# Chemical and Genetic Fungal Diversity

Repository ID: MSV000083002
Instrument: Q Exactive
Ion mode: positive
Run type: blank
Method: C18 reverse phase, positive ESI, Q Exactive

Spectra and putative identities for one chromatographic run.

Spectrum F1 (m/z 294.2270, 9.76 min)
57.0701 12 C4H9+
58.0652 6
59.0493 100 C3H7O+
87.0440 21 C4H7O2+
97.0653 2
101.0595 8 C5H9O2+
115.1117 16 C7H15O+
115.9638 3
117.0909 7 C6H13O2+
148.9323 2
173.1532 13 C10H21O2+
229.9561 2
262.8557 2
277.2165 2
Call: C14H32NO5+; most likely C14H28O5 as [M+NH4]+. No structure assigned. Estimated probability 0.96.

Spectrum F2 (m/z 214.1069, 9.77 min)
57.0700 3 C4H9+
85.0646 2 C5H9O+
88.0754 28 C4H10NO+
89.0785 2
95.0853 2 C7H11+
97.0644 2 C6H9O+
114.0546 2 C5H8NO2+
131.0814 2
140.0336 2 C6H6NO3+ loss of C4H10O
172.0963 26 C8H14NO3+ loss of C2H2O
172.1518 3
174.1272 3
196.0966 4 C10H14NO3+ loss of H2O
214.1068 100 precursor
Call: Ion formula probably C10H16NO4+. Estimated probability 0.63.

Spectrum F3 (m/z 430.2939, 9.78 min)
161.1320 10 C12H17+
163.1476 7 C12H19+
170.1170 30 C9H16NO2+ (*c1c(O)c(C(C)CC)n(C)c1O)
182.1170 26 C10H16NO2+
196.0961 7 C10H14NO3+ (*C(=O)c1c(O)c(C(C)CC)n(C)c1O)
196.1328 6 C11H18NO2+
214.1068 100 C10H16NO4+
316.2260 7 C20H30NO2+
340.2260 11 C22H30NO2+ loss of C4H10O2
358.2367 12 C22H32NO3+ (*C1C=CC2CC(C)CC(C)C2C1C(=O)c1c(O)c(C(C)CC)n(C)c1O)
394.2726 18 C26H36NO2+ loss of 2 H2O
412.2831 83 C26H38NO3+ loss of H2O
413.2865 16
430.2937 13 precursor
Call: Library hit: CCC(C)c1c(O)c(C(=O)C2C3C(C)CC(C)CC3C=CC2C2(C)OC2C)c(O)n1C; C26H39NO4; [M+H]+.

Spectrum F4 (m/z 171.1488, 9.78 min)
55.0544 2
72.0443 33 C3H6NO+ loss of C6H13N
83.0853 8 C6H11+ loss of C3H8N2O
89.0707 62 C3H9N2O+ loss of C6H10
90.0741 1
171.1487 100 precursor
Call: C9H19N2O+; most likely C9H18N2O as [M+H]+. No structure assigned. Estimated probability 0.90.
Structure candidates for C9H18N2O [M+H]+, most likely first: 3-Cyclohexyl-1,1-dimethylurea, CN(C)C(=O)NC1CCCCC1: 28%; other: 72%

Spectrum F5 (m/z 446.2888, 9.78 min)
69.9628 13
161.1321 24 C12H17+
168.1013 9 C9H14NO2+
170.1170 28 C9H16NO2+
182.1172 17 C10H16NO2+
196.0961 11 C10H14NO3+
214.1068 100 C10H16NO4+
261.1837 8 C17H25O2+
356.2208 12 C22H30NO3+ loss of C4H10O2
392.2582 7
410.2682 22 C26H36NO3+ loss of 2 H2O
428.2777 53 C26H38NO4+ loss of H2O
429.2840 11
446.2858 15 precursor
Call: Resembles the [M+H]+ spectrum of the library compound (CCC(C)c1c(O)c(C(=O)C2C3C(C)CC(C)CC3C=CC2C2(C)OC2C)c(O)n1C, m/z 430.2952); the precursor differs by +O. So [M+H]+ of C26H39NO5. Likely change: an extra oxygen (hydroxylated or oxidized form). The link is tentative.
